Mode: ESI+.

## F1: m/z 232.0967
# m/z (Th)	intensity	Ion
86.097	0.03
158.060	0.07	C10H8NO+ (loss of C3H6O2)
186.091	0.12	C12H12NO+ (loss of CH2O2)
204.102	1.00	C12H14NO2+ (loss of CO)
205.106	0.06
232.097	0.49	C13H14NO3+ precursor
Call: Ion C13H14NO3+, likely [M+H]+ of C13H13NO3; structure open. Retention time: 184 s.

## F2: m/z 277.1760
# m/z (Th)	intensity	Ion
60.045	0.07	C2H6NO+
70.065	0.16	C4H8N+
72.081	0.14	C4H10N+
82.065	0.06	C5H8N+
84.045	0.06	C4H6NO+
84.081	0.25	C5H10N+
86.060	0.03
86.097	0.27	C5H12N+
88.076	0.05	C4H10NO+
100.076	0.78	C5H10NO+
110.071	0.06
114.066	0.03
117.066	0.05	C4H9N2O2+
118.086	1.00	C5H12NO2+
120.081	0.03
128.071	0.05	C6H10NO2+
129.102	0.07	C6H13N2O+
130.086	0.07	C6H12NO2+
132.102	0.08	C6H14NO2+
136.075	0.05	C8H10NO+
143.118	0.05	C7H15N2O+
145.061	0.06	C5H9N2O3+
191.082	0.06
231.113	0.08
259.118	0.09
259.165	0.10	C12H23N2O4+ (loss of H2O)
277.178	0.27	C12H25N2O5+ precursor
Call: Ion C12H25N2O5+, likely [M+H]+ of C12H24N2O5; structure open. Retention time: 42 s.

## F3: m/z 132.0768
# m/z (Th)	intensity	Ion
58.066	0.11	C3H8N+ (loss of CH2N2O2)
59.073	0.11
60.056	0.03
69.070	0.03
70.065	0.03
73.065	0.05
86.097	0.35
90.055	1.00	C3H8NO2+ (loss of CH2N2)
90.091	0.04
114.091	0.04
132.077	0.54	C4H10N3O2+ precursor
Call: [M+H]+ of C4H9N3O2: Creatine, CN(CC(=O)O)C(=N)N. Retention time: 17 s.
Possible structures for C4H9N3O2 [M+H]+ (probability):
Creatine, CN(CC(=O)O)C(=N)N: 0.90
not listed: 0.10

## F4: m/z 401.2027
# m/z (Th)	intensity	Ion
67.068	0.05
70.065	0.72	C4H8N+
72.081	1.00	C4H10N+
84.045	0.10	C4H6NO+
84.081	0.41	C5H10N+
86.097	0.57	C5H12N+
95.934	0.05
102.055	0.06	C4H8NO2+
110.071	0.51	C5H8N3+
116.071	0.74	C5H10NO2+
118.087	0.07	C5H12NO2+
127.086	0.05	C6H11N2O+
129.103	0.11	C6H13N2O+
130.050	0.05	C5H8NO3+
130.087	0.05	C6H12NO2+
141.066	0.08	C6H9N2O2+
147.113	0.06	C6H15N2O2+
155.083	0.07
169.061	0.22	C7H9N2O3+
173.092	0.06	C7H13N2O3+
175.120	0.10
187.071	0.41	C7H11N2O4+
188.070	0.09	C11H10NO2+
200.044	0.06
205.098	0.07	C11H13N2O2+
215.139	0.07	C10H19N2O3+
286.139	0.07	C12H20N3O5+
318.039	0.06
Call: Ion C17H29N4O7+, likely [M+H]+ of C17H28N4O7; structure open. Retention time: 50 s.
Possible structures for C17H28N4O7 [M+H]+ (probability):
CC(C)C(NC(=O)CNC(=O)C(N)CCC(=O)O)C(=O)N1CCCC1C(=O)O (in silico): 0.19
not listed: 0.81

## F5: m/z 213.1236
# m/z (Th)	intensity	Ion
61.029	0.03	C2H5O2+
70.066	0.08	C4H8N+
84.081	0.08	C5H10N+
85.029	0.05	C4H5O2+
87.044	0.05	C4H7O2+
91.039	0.05	C3H7O3+
97.029	0.03
108.045	0.02
109.076	0.04	C6H9N2+
110.071	0.10
114.066	0.03
123.092	0.72	C7H11N2+ (loss of C3H6O3)
126.055	0.05	C6H8NO2+ (loss of C4H9NO)
127.048	0.05
145.050	0.03
153.102	0.04	C8H13N2O+ (loss of C2H4O2)
170.054	0.10
195.112	0.07	C10H15N2O2+ (loss of H2O)
213.124	1.00	C10H17N2O3+ precursor
Call: Ion formula C10H17N2O3+; adduct and structure open. Retention time: 18 s.
Possible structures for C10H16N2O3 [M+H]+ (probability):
Pro-Pro, O=C(O)C1CCCN1C(=O)C1CCCN1: 0.24
not listed: 0.76

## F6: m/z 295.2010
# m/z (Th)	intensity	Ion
50.078	0.04
70.065	0.22	C4H8N+
72.081	0.22	C4H10N+
76.025	0.03
84.044	0.07	C4H6NO+
84.081	0.57	C5H10N+
86.097	1.00	C5H12N+
107.049	0.07	C7H7O+
120.081	0.41	C8H10N+
129.102	0.20	C6H13N2O+
130.076	0.04
130.086	0.17	C6H12NO2+
136.076	0.20	C8H10NO+
147.113	0.05	C6H15N2O2+
150.078	0.08
165.066	0.05	C8H9N2O2+
166.087	0.08	C9H12NO2+
182.081	0.05	C9H12NO3+
184.176	0.04
206.117	0.42	C12H16NO2+ (loss of C4H11NO)
255.816	0.04
278.175	0.14	C16H24NO3+ (loss of NH3)
295.201	0.32	C16H27N2O3+ precursor
Call: Tentative composition C16H27N2O3+. Retention time: 102 s.

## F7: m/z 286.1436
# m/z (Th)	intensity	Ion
107.049	0.21	C7H7O+
121.065	1.00	C8H9O+
122.068	0.05
138.091	0.34	C8H12NO+
286.144	0.11	C17H20NO3+ precursor
Call: Ion formula C17H20NO3+; adduct and structure open. Retention time: 194 s.

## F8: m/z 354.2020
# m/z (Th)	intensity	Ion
70.066	0.20	C4H8N+
72.081	0.21	C4H10N+
74.060	0.07	C3H8NO+
84.044	0.08	C4H6NO+
84.081	0.31	C5H10N+
86.097	0.30	C5H12N+
95.061	0.06	C5H7N2+
110.071	0.32	C5H8N3+
112.087	0.06	C5H10N3+
113.071	0.05	C5H9N2O+
114.066	0.07	C4H8N3O+
116.071	0.24	C5H10NO2+
120.081	0.28	C8H10N+
128.071	0.05	C6H10NO2+
130.087	0.09	C6H12NO2+
130.098	0.33	C5H12N3O+
136.076	0.07	C8H10NO+
143.082	0.08	C6H11N2O2+
146.083	0.05
156.076	0.20	C6H10N3O2+
161.092	0.10	C6H13N2O3+
166.087	0.21	C9H12NO2+
180.102	0.19	C10H14NO2+
189.087	0.11	C7H13N2O4+
208.097	0.30	C11H14NO3+
253.120	0.05	C12H17N2O4+
308.197	0.19	C16H26N3O3+ (loss of CH2O2)
354.203	1.00	C17H28N3O5+ precursor
Call: Ion C17H28N3O5+, likely [M+H]+ of C17H27N3O5; structure open. Retention time: 73 s.

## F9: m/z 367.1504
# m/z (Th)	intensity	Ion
60.045	0.19	C2H6NO+
70.066	0.26	C4H8N+
72.081	0.49	C4H10N+
84.045	0.12	C4H6NO+
84.081	0.56	C5H10N+
86.097	0.35	C5H12N+
110.071	0.76
116.071	0.28	C5H10NO2+
120.081	0.74	C8H10N+
130.065	0.24	C9H8N+
130.087	0.18	C6H12NO2+
136.076	0.10	C8H10NO+
144.081	0.49	C10H10N+
146.060	0.49	C9H8NO+
156.081	0.28	C11H10N+
188.071	1.00	C11H10NO2+
191.118	0.22	C11H15N2O+
202.085	0.22
209.140	0.39
223.156	0.11	C13H21NO2+•
229.097	0.78	C13H13N2O2+
235.108	0.12	C12H15N2O3+
237.135	0.29	C13H19NO3+•
276.123	0.21	C15H18NO4+ (loss of C2H5NO3)
331.128	0.23	C17H19N2O5+ (loss of 2 H2O)
332.114	0.34	C17H18NO6+ (loss of H2O + NH3)
349.140	0.34	C17H21N2O6+ (loss of H2O)
367.149	0.26	C17H23N2O7+ precursor
Call: Ion C17H23N2O7+, likely [M+H]+ of C17H22N2O7; structure open. Retention time: 44 s.
Possible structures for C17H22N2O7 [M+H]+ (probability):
1-beta-D-Glucopyranosyl-L-tryptophan, NC(Cc1cn(C2OC(CO)C(O)C(O)C2O)c2ccccc12)C(=O)O: 0.09
Tryptophan 2-C-mannoside, NC(Cc1c(C2OC(CO)C(O)C(O)C2O)[nH]c2ccccc12)C(=O)O: 0.06
not listed: 0.85

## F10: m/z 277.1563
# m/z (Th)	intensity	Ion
70.066	0.53	C4H8N+
72.081	0.15	C4H10N+
84.045	0.08	C4H6NO+
84.081	0.28	C5H10N+
86.097	0.29	C5H12N+
110.071	0.09
114.066	0.05
116.071	0.03
118.069	1.00	C5H12NS+
120.081	0.17	C8H10N+
129.103	0.04
130.086	0.04	C6H12NO2+
188.071	0.08
231.113	0.05
231.150	0.12
259.108	0.04
277.156	0.47	C12H25N2O3S+ precursor
Call: Ion C12H25N2O3S+, likely [M+H]+ of C12H24N2O3S; structure open. Retention time: 122 s.

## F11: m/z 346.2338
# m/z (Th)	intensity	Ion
70.066	0.08	C4H8N+
72.081	0.12	C4H10N+
84.081	0.06	C5H10N+
86.097	1.00	C5H12N+
116.071	0.04	C5H10NO2+
140.068	0.22
199.181	0.31	C11H23N2O+
215.139	0.06	C10H19N2O3+
227.176	0.10	C12H23N2O2+
233.150	0.05	C10H21N2O4+
Call: Ion C16H32N3O5+, likely [M+H]+ of C16H31N3O5; structure open. Retention time: 92 s.

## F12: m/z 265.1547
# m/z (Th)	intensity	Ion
55.055	0.05	C4H7+
72.081	1.00	C4H10N+
100.076	0.32	C5H10NO+
107.049	0.10	C7H7O+
118.086	0.13	C5H12NO2+
120.081	0.11	C8H10N+
122.071	0.03
137.046	0.04
166.086	0.14	C9H12NO2+ (loss of C5H9NO)
Call: Ion C14H21N2O3+, likely [M+H]+ of C14H20N2O3; structure open. Retention time: 167 s.
Possible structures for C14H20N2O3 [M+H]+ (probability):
Valylphenylalanine, CC(C)C(N)C(=O)NC(Cc1ccccc1)C(=O)O: 0.39
not listed: 0.61

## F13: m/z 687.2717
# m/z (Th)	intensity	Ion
60.915	0.06
70.065	0.69	C4H8N+
72.081	0.42	C4H10N+
84.081	0.14	C5H10N+
86.097	1.00	C5H12N+
102.055	0.10	C4H8NO2+
120.081	0.33	C8H10N+
129.102	0.08	C6H13N2O+
130.086	0.07	C6H12NO2+
136.076	0.12	C8H10NO+
274.305	0.08
343.165	0.73
344.168	0.10
385.153	0.07
399.272	0.09
463.675	0.07
464.217	0.44
466.233	0.10
589.304	0.29	C31H46N2O7P+ (loss of H2O4S)
590.303	0.10
596.229	0.08
Call: Formula only (level 4): ion C31H48N2O11PS+; adduct uncertain. Retention time: 192 s.

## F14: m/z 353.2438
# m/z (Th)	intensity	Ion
70.066	0.36	C4H8N+
72.081	0.35	C4H10N+
74.060	0.14	C3H8NO+
84.045	0.23	C4H6NO+
84.081	0.91	C5H10N+
86.097	0.51	C5H12N+
88.039	0.08	C3H6NO2+
102.055	0.11	C4H8NO2+
110.072	0.19
114.066	0.14
116.071	0.13	C5H10NO2+
120.081	0.12	C8H10N+
127.051	0.09	C5H7N2O2+
128.071	0.16	C6H10NO2+
129.102	0.22	C6H13N2O+
130.050	0.08	C5H8NO3+
130.087	0.44	C6H12NO2+
136.076	0.42	C8H10NO+
147.113	0.12	C6H15N2O2+
156.077	0.15
182.082	0.11	C9H12NO3+
207.114	0.11	C11H15N2O2+
208.171	0.08	C13H22NO+
290.212	0.18	C18H28NO2+ (loss of CH5NO2)
308.223	0.12	C18H30NO3+ (loss of CH3NO)
335.234	0.36	C19H31N2O3+ (loss of H2O)
336.156	0.09
353.245	1.00	C19H33N2O4+ precursor
Call: Ion C19H33N2O4+, likely [M+H]+ of C19H32N2O4; structure open. Retention time: 26 s.

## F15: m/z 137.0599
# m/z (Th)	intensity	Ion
55.935	0.04
91.054	0.72	C7H7+ (loss of CH2O2)
92.058	0.03
109.065	0.05	C7H9O+ (loss of CO)
119.049	0.49	C8H7O+ (loss of H2O)
120.053	0.03
128.951	0.08
137.060	1.00	C8H9O2+ precursor
Call: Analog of 2-Aminobenzoic acid (Nc1ccccc1C(=O)O); mass difference -0.9952, +CH -N. Ion C8H9O2+, neutral C8H8O2. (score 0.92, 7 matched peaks). Retention time: 150 s.

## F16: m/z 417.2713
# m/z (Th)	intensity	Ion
69.070	0.03
70.065	0.15	C4H8N+
72.081	0.61	C4H10N+
84.045	0.04
84.081	0.11	C5H10N+
86.097	1.00	C5H12N+
87.100	0.04
88.039	0.05	C3H6NO2+
110.071	0.06	C5H8N3+
129.102	0.12	C6H13N2O+
130.086	0.04
143.118	0.06	C7H15N2O+
155.118	0.03
171.112	0.04	C8H15N2O2+
171.149	0.31	C9H19N2O+
183.113	0.06	C9H15N2O2+
189.123	0.05	C8H17N2O3+
199.144	0.23	C10H19N2O2+
201.124	0.11	C9H17N2O3+
219.134	0.25	C9H19N2O4+
229.119	0.12	C10H17N2O4+
Call: Ion C19H37N4O6+, likely [M+H]+ of C19H36N4O6; structure open. Retention time: 110 s.
Possible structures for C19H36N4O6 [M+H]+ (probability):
CCC(C)C(NC(=O)C(NC(=O)C(N)C(C)C)C(C)C)C(=O)NC(CO)C(=O)O (in silico): 0.08
CC(C)CC(NC(=O)C(NC(=O)C(N)C(C)C)C(C)C)C(=O)NC(CO)C(=O)O (in silico): 0.03
not listed: 0.89

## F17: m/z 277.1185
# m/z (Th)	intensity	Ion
56.050	0.06	C3H6N+
70.066	0.24	C4H8N+
72.081	0.29	C4H10N+
84.045	0.36	C4H6NO+
84.081	1.00	C5H10N+
86.097	0.41	C5H12N+
107.049	0.07	C7H7O+
110.072	0.17
116.071	0.06	C5H10NO2+
120.081	0.75	C8H10N+
129.102	0.07	C6H13N2O+
130.086	0.26	C6H12NO2+
132.081	0.14	C9H10N+
132.102	0.06
136.076	0.14	C8H10NO+
144.081	0.14	C10H10N+
146.060	0.30	C9H8NO+
148.112	0.54	C10H14N+
159.092	0.21	C10H11N2+
166.087	0.32	C9H12NO2+
188.071	0.45	C11H10NO2+ (loss of C3H7NO2)
206.118	0.21	C12H16NO2+ (loss of C2HNO2)
231.113	0.29	C13H15N2O2+ (loss of CH2O2)
232.169	0.13
242.139	0.13
259.108	0.22	C14H15N2O3+ (loss of H2O)
260.149	0.07
277.119	0.48	C14H17N2O4+ precursor
Call: Ion C14H17N2O4+, likely [M+H]+ of C14H16N2O4; structure open. Retention time: 58 s.

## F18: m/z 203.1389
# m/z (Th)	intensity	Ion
60.045	0.04	C2H6NO+
69.070	0.04	C5H9+
72.081	0.05	C4H10N+
75.056	0.15	C2H7N2O+
84.045	0.09	C4H6NO+
84.081	0.04	C5H10N+
84.960	0.10
86.097	1.00	C5H12N+
93.070	0.05
126.055	0.04
131.974	0.03
134.096	0.04
138.055	0.04
139.076	0.16
139.983	0.03
143.118	0.60	C7H15N2O+ (loss of C2H4O2)
146.118	0.29	C7H16NO2+ (loss of C2H3NO)
156.102	0.05
157.017	0.03
167.071	0.06
167.107	0.04
184.134	0.04
Call: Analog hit: Gly-Ile | CCC(C)C(NC(=O)CN)C(=O)O | [M+H]+ | delta +14.0157 | +CH2. Likely C9H18N2O3, observed as [M+H]+. The formula is firmer than the structure. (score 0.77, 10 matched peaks). Retention time: 102 s.

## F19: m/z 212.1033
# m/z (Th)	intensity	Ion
70.065	0.25	C4H8N+
84.045	0.11	C4H6NO+
84.081	0.43	C5H10N+
85.029	0.12	C4H5O2+
86.097	0.18	C5H12N+
87.044	0.44	C4H7O2+
91.039	0.07	C3H7O3+
108.045	0.11	C6H6NO+
114.067	0.07	C4H8N3O+ (loss of C5H6O2)
120.081	0.24	C8H10N+ (loss of CH4N2O3)
125.071	0.11	C6H9N2O+ (loss of C3H5NO2)
126.055	0.46	C6H8NO2+ (loss of C3H6N2O)
129.102	0.17	C6H13N2O+ (loss of C3HNO2)
130.087	0.13	C6H12NO2+ (loss of C3H2N2O)
134.060	0.08	C8H8NO+ (loss of CH6N2O2)
136.076	0.22	C8H10NO+ (loss of CH4N2O2)
140.107	0.10	C8H14NO+ (loss of CN2O2)
147.113	0.13
152.071	0.36	C8H10NO2+ (loss of CH4N2O)
166.086	0.13
166.098	0.70	C8H12N3O+ (loss of CH2O2)
176.070	0.11
183.150	0.07
184.111	0.08
193.097	0.24
194.081	0.41
195.077	0.13	C9H11N2O3+ (loss of NH3)
212.104	1.00	C9H14N3O3+ precursor
Call: Ion formula C9H14N3O3+; adduct and structure open. Class: Carboxylic acids and derivatives. Retention time: 24 s.

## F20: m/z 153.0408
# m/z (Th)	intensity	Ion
56.050	0.04
56.965	0.01
59.074	0.02
70.065	0.01
80.050	0.03
84.081	0.03
92.050	0.02
95.061	0.04
102.022	0.02
106.049	0.03
106.065	0.01
107.050	0.02
108.081	0.02
110.035	0.33	C4H4N3O+ (loss of HNCO)
110.060	0.02
111.968	0.01
121.065	0.01
124.076	0.02
125.071	0.02
126.055	0.04
128.045	0.09
129.021	0.02
130.017	0.04
130.982	0.03
135.028	0.03
136.014	0.05
136.076	0.02
153.041	1.00	C5H5N4O2+ precursor
Call: Ion C5H5N4O2+, likely [M+H]+ of C5H4N4O2; structure open. Retention time: 24 s.
Possible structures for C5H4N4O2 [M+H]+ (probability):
Oxypurinol, O=c1nc2[nH][nH]cc-2c(=O)[nH]1: 0.38
3-hydroxy-7H-purin-6-one, O=c1ncn(O)c2nc[nH]c12: 0.04
not listed: 0.58
